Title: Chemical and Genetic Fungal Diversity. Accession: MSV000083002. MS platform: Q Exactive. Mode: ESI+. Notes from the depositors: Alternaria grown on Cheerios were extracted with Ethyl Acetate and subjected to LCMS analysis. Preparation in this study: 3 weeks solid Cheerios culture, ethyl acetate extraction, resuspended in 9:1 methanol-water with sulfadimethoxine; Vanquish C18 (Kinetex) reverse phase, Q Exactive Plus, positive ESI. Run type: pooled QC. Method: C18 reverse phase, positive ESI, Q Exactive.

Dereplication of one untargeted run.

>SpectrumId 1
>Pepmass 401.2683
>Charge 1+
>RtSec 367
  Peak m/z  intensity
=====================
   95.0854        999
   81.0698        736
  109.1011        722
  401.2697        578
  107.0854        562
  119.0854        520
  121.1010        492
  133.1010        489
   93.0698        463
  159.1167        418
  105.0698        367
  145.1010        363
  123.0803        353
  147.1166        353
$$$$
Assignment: Ion formula C25H37O4+; adduct and structure open. Estimated probability 1.00.
Annotated peaks: 401.2697 precursor | 159.1167 C12H15+ | 147.1166 C11H15+ | 145.1010 C11H13+ | 133.1010 C10H13+ | 123.0803 C8H11O+ | 121.1010 C9H13+ | 119.0854 C9H11+ | 109.1011 C8H13+ | 107.0854 C8H11+ | 105.0698 C8H9+ | 95.0854 C7H11+ | 93.0698 C7H9+ | 81.0698 C6H9+

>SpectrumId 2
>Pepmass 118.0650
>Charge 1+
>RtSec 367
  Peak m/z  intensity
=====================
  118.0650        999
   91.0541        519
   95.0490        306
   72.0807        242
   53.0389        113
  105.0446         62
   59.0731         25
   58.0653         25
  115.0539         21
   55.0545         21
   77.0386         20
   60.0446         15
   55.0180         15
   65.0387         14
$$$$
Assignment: Ion formula C8H8N+; adduct and structure open. Estimated probability 1.00.
Annotated peaks: 118.0650 precursor | 91.0541 C7H7+ (loss of HCN) | 53.0389 C4H5+ (loss of C4H3N)

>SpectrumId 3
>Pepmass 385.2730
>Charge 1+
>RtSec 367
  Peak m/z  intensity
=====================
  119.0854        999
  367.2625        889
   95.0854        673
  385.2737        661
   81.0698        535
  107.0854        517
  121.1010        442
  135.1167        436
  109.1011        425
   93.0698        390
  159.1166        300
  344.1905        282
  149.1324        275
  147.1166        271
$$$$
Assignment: Ion formula C25H37O3+; adduct and structure open. Estimated probability 1.00.
Annotated peaks: 385.2737 precursor | 367.2625 C25H35O2+ (loss of H2O) | 159.1166 C12H15+ | 149.1324 C11H17+ | 147.1166 C11H15+ | 135.1167 C10H15+ | 121.1010 C9H13+ | 119.0854 C9H11+ | 109.1011 C8H13+ | 107.0854 C8H11+ | 95.0854 C7H11+ | 93.0698 C7H9+ | 81.0698 C6H9+

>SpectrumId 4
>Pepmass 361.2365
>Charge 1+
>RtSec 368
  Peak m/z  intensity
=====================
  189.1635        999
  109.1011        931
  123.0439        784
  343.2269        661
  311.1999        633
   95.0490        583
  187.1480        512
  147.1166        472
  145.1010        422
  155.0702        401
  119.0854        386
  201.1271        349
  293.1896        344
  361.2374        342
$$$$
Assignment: Ion formula C22H33O4+; adduct and structure open. Likely class: Prenol lipids. Estimated probability 1.00.
Annotated peaks: 361.2374 precursor | 343.2269 C22H31O3+ (loss of H2O) | 311.1999 C21H27O2+ (loss of CH6O2) | 293.1896 C21H25O+ (loss of CH8O3) | 201.1271 C14H17O+ (loss of C8H16O3) | 189.1635 C14H21+ (loss of C8H12O4) | 187.1480 C14H19+ (loss of C8H14O4) | 155.0702 C8H11O3+ | 147.1166 C11H15+ | 145.1010 C11H13+ | 123.0439 C7H7O2+ | 119.0854 C9H11+ | 109.1011 C8H13+ | 95.0490 C6H7O+

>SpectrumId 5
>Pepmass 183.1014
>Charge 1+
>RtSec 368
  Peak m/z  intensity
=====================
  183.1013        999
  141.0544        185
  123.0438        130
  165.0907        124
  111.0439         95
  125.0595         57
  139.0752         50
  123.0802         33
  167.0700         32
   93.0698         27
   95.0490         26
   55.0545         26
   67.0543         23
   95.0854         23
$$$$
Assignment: Ion C10H15O3+, likely [M+H]+ of C10H14O3; structure open. Estimated probability 0.92.
Annotated peaks: 183.1013 precursor | 167.0700 C9H11O3+ (loss of CH4) | 165.0907 C10H13O2+ (loss of H2O) | 141.0544 C7H9O3+ (loss of C3H6) | 139.0752 C8H11O2+ (loss of C2H4O) | 125.0595 C7H9O2+ (loss of C3H6O) | 123.0802 C8H11O+ (loss of C2H4O2) | 123.0438 C7H7O2+ (loss of C3H8O) | 111.0439 C6H7O2+ (loss of C4H8O) | 95.0854 C7H11+ (loss of C3H4O3) | 95.0490 C6H7O+ (loss of C4H8O2) | 93.0698 C7H9+ (loss of C3H6O3) | 67.0543 C5H7+ (loss of C5H8O3) | 55.0545 C4H7+ (loss of C6H8O3)

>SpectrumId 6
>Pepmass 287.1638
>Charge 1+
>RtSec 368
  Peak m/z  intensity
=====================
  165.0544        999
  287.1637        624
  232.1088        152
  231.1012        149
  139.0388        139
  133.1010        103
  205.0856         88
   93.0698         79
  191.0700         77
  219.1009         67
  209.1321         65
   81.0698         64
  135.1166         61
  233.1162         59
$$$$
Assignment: Ion formula C18H23O3+; adduct and structure open. Estimated probability 0.99.
Annotated peaks: 287.1637 precursor | 233.1162 C14H17O3+ (loss of C4H6) | 232.1088 C14H16O3+• | 231.1012 C14H15O3+ (loss of C4H8) | 219.1009 C13H15O3+ (loss of C5H8) | 209.1321 C16H17+ (loss of C2H6O3) | 205.0856 C12H13O3+ (loss of C6H10) | 191.0700 C11H11O3+ (loss of C7H12) | 165.0544 C9H9O3+ (loss of C9H14) | 139.0388 C7H7O3+ (loss of C11H16) | 135.1166 C10H15+ (loss of C8H8O3) | 133.1010 C10H13+ (loss of C8H10O3) | 93.0698 C7H9+ (loss of C11H14O3) | 81.0698 C6H9+

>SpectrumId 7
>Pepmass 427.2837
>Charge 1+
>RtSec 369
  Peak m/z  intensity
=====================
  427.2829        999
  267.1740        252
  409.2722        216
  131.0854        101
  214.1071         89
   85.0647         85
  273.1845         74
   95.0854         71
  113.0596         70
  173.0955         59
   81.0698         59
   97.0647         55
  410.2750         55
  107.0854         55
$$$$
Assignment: Ion formula C27H39O4+; adduct and structure open. Likely class: Steroids and steroid derivatives. Estimated probability 0.99.
Annotated peaks: 427.2829 precursor | 409.2722 C27H37O3+ (loss of H2O) | 273.1845 C18H25O2+ (loss of C9H14O2) | 267.1740 C19H23O+ (loss of C8H16O3) | 173.0955 C12H13O+ | 131.0854 C10H11+ | 113.0596 C6H9O2+ | 107.0854 C8H11+ | 97.0647 C6H9O+ | 95.0854 C7H11+ | 85.0647 C5H9O+ | 81.0698 C6H9+

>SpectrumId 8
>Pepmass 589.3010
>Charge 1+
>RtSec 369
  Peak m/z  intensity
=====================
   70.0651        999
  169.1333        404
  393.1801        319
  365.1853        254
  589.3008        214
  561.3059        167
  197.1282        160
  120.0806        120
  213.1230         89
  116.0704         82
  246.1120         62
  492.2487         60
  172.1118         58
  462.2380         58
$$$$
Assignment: Ion C33H41N4O6+, likely [M+H]+ of C33H40N4O6; structure open. Likely class: Peptidomimetics. Estimated probability 1.00.
Candidates for C33H40N4O6 [M+H]+, with the chance of each: CC(C)C1NC(=O)C2CCCN2C(=O)C(Cc2ccccc2)NC(=O)C(Cc2ccccc2)OC(=O)C2CCCN2C1=O (in silico) (0.21) | something else (0.79)
Annotated peaks: 589.3008 precursor | 561.3059 C32H41N4O5+ (loss of CO) | 492.2487 C28H34N3O5+ (loss of C5H7NO) | 462.2380 C27H32N3O4+ (loss of C6H9NO2) | 393.1801 C23H25N2O4+ (loss of C10H16N2O2) | 365.1853 C22H25N2O3+ | 246.1120 C14H16NO3+ | 213.1230 C10H17N2O3+ | 197.1282 C10H17N2O2+ | 172.1118 C12H14N+ | 169.1333 C9H17N2O+ | 120.0806 C8H10N+ | 116.0704 C5H10NO2+ | 70.0651 C4H8N+
